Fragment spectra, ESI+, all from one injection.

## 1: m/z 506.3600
> x=57.0701 y=56 (C4H9+)
> x=86.0963 y=999 (C5H12N+)
> x=104.9575 y=58
> x=123.1660 y=72
> x=124.9997 y=297 (C2H6O4P+)
> x=136.1788 y=67
> x=163.0158 y=395 (C5H8O4P+)
> x=203.9573 y=56
> x=386.2019 y=75
> x=488.7403 y=73
> x=506.3613 y=956 (C26H53NO6P+ (precursor))
Interpretation: The ion is C26H53NO6P+. Class: Glycerophospholipids. (p = 1.00). RT = 14.0 min

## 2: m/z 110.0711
> x=68.0497 y=7 (C4H6N+ loss of CH2N2)
> x=69.0449 y=91 (C3H5N2+ loss of C2H3N)
> x=70.0653 y=53 (C4H8N+ loss of CN2)
> x=83.0603 y=21 (C4H7N2+ loss of HCN)
> x=87.0039 y=35
> x=93.0446 y=40 (C5H5N2+ loss of NH3)
> x=110.0711 y=999 (C5H8N3+ (precursor))
Interpretation: The ion is C5H8N3+. (p = 1.00). RT = 13.8 min

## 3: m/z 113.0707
> x=55.0182 y=24 (C3H3O+ loss of C2H6N2)
> x=55.0547 y=43 (C4H7+ loss of CH2N2O)
> x=56.0499 y=21 (C3H6N+ loss of C2H3NO)
> x=59.0607 y=156 (C2H7N2+ loss of C3H2O)
> x=60.0447 y=30 (C2H6NO+ loss of C3H3N)
> x=69.0449 y=492 (C3H5N2+ loss of C2H4O)
> x=70.0654 y=40 (C4H8N+ loss of HNCO)
> x=71.0605 y=40 (C3H7N2+ loss of C2H2O)
> x=71.0687 y=41
> x=71.9294 y=35
> x=72.0809 y=121
> x=72.9373 y=130
> x=83.0604 y=151 (C4H7N2+ loss of CH2O)
> x=85.0760 y=28 (C4H9N2+ loss of CO)
> x=90.9476 y=66
> x=95.0603 y=31 (C5H7N2+ loss of H2O)
> x=96.0808 y=38
> x=113.0708 y=999 (C5H9N2O+ (precursor))
Interpretation: Ion C5H9N2O+, likely [M+H]+ of C5H8N2O; structure open. (p = 0.90). RT = 13.8 min.
Candidates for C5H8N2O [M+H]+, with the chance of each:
- OCCn1ccnc1, p=0.10
- other, p=0.90

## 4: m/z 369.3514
> x=57.0704 y=192 (C4H9+)
> x=67.0546 y=164 (C5H7+)
> x=69.0702 y=169 (C5H9+)
> x=81.0700 y=443 (C6H9+)
> x=83.0857 y=223 (C6H11+)
> x=93.0699 y=226 (C7H9+)
> x=95.0854 y=536 (C7H11+)
> x=97.1010 y=194 (C7H13+)
> x=107.0855 y=235 (C8H11+)
> x=109.1013 y=548 (C8H13+)
> x=119.0855 y=252 (C9H11+)
> x=121.1012 y=212 (C9H13+)
> x=123.1167 y=171 (C9H15+)
> x=133.1012 y=182 (C10H13+)
> x=135.1167 y=466 (C10H15+)
> x=147.1168 y=695 (C11H15+)
> x=149.1326 y=156 (C11H17+)
> x=161.1323 y=610 (C12H17+)
> x=163.1481 y=157 (C12H19+)
> x=175.1480 y=215 (C13H19+ loss of C14H26)
> x=189.1639 y=152 (C14H21+ loss of C13H24)
> x=369.3515 y=999 (C27H45+ (precursor))
Interpretation: The ion is C27H45+. Class: Steroids and steroid derivatives. (p = 1.00). RT = 12.4 min

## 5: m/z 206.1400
> x=58.0655 y=137 (C3H8N+ loss of C7H8N4)
> x=59.0607 y=51 (C2H7N2+ loss of C8H9N3)
> x=83.0604 y=367 (C4H7N2+ loss of C6H9N3)
> x=107.0604 y=209 (C6H7N2+ loss of C4H9N3)
> x=113.9636 y=74
> x=115.9640 y=189
> x=123.0441 y=73
> x=124.0868 y=664 (C6H10N3+ loss of C4H6N2)
> x=133.9743 y=77
> x=148.0867 y=563 (C8H10N3+ loss of C2H6N2)
> x=149.0595 y=41
> x=165.1134 y=999 (C8H13N4+ loss of C2H3N)
> x=166.0976 y=114
> x=189.0903 y=53
> x=189.1137 y=110 (C10H13N4+ loss of NH3)
> x=190.0972 y=66
> x=206.1398 y=67 (C10H16N5+ (precursor))
Interpretation: The ion is C10H16N5+. (p = 1.00). RT = 5.9 min

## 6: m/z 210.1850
> x=53.0383 y=19 (C4H5+ loss of C9H19NO)
> x=126.0910 y=119 (C7H12NO+ loss of C6H12)
> x=136.1115 y=25 (C9H14N+ loss of C4H10O)
> x=145.1340 y=20
> x=154.1225 y=27 (C9H16NO+ loss of C4H8)
> x=168.1379 y=41 (C10H18NO+ loss of C3H6)
> x=210.1849 y=999 (C13H24NO+ (precursor))
Interpretation: The ion is C13H24NO+. (p = 0.99). RT = 5.8 min

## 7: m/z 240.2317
> x=55.0546 y=139 (C4H7+ loss of C11H23NO)
> x=57.0704 y=105 (C4H9+ loss of C11H21NO)
> x=60.0448 y=306 (C2H6NO+ loss of C13H24)
> x=69.0701 y=355 (C5H9+ loss of C10H21NO)
> x=71.0857 y=39 (C5H11+ loss of C10H19NO)
> x=83.0855 y=327 (C6H11+ loss of C9H19NO)
> x=85.1010 y=46 (C6H13+ loss of C9H17NO)
> x=90.9764 y=40
> x=97.1013 y=204 (C7H13+ loss of C8H17NO)
> x=111.1168 y=210 (C8H15+ loss of C7H15NO)
> x=125.1325 y=53 (C9H17+ loss of C6H13NO)
> x=194.9718 y=28
> x=198.2214 y=562 (C13H28N+ loss of C2H2O)
> x=240.2318 y=999 (C15H30NO+ (precursor))
Interpretation: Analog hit: N-(10-hydroxy-10-methylundecyl)acetamide | CC(=O)NCCCCCCCCCC(C)(C)O | [M+H-H2O]+ | delta +14.0157 | +CH2. That gives C15H30NO+. Likely change: one more CH2 (methylated form or homolog). The link is tentative. RT = 5.9 min

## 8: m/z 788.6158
> x=86.0964 y=106 (C5H12N+)
> x=184.0731 y=988 (C5H15NO4P+)
> x=311.2938 y=999 (C20H39O2+)
Interpretation: phosphatidylcholine; PC 36:1; C44H86NO8P; [M+H]+. RT = 4.5 min

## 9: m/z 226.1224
> x=90.9766 y=162
> x=91.0542 y=999 (C7H7+ loss of C8H9NO)
> x=226.1227 y=166 (C15H16NO+ (precursor))
Interpretation: The ion is C15H16NO+. (p = 1.00). RT = 10.4 min

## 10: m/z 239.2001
> x=55.0545 y=80 (C4H7+ loss of C11H20O2)
> x=69.0702 y=265 (C5H9+ loss of C10H18O2)
> x=73.0648 y=67 (C4H9O+ loss of C11H18O)
> x=83.0495 y=46 (C5H7O+ loss of C10H20O)
> x=83.0855 y=89 (C6H11+ loss of C9H16O2)
> x=85.0285 y=214 (C4H5O2+ loss of C11H22)
> x=89.0596 y=78
> x=97.0647 y=74 (C6H9O+ loss of C9H18O)
> x=99.0439 y=999 (C5H7O2+ loss of C10H20)
> x=101.0959 y=85 (C6H13O+ loss of C9H14O)
> x=127.0753 y=210 (C7H11O2+ loss of C8H16)
> x=133.0855 y=55
> x=139.1113 y=268 (C9H15O+ loss of C6H12O)
> x=167.1434 y=44 (C11H19O+ loss of C4H8O)
> x=221.1889 y=76 (C15H25O+ loss of H2O)
> x=239.1998 y=700 (C15H27O2+ (precursor))
Interpretation: The ion is C15H27O2+. (p = 1.00). RT = 10.6 min

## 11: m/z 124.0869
> x=50.9625 y=13
> x=70.0830 y=17
> x=83.0604 y=63 (C4H7N2+ loss of C2H3N)
> x=97.0075 y=27
> x=107.0602 y=31 (C6H7N2+ loss of NH3)
> x=124.0869 y=999 (C6H10N3+ (precursor))
Interpretation: The ion is C6H10N3+. (p = 1.00). RT = 9.8 min

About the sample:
Instrument: Q Exactive
Study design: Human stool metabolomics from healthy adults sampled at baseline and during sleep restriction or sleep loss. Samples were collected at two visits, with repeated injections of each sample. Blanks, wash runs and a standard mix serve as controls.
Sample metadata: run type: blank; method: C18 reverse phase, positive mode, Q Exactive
Title: ONR Primary - Stool
MassIVE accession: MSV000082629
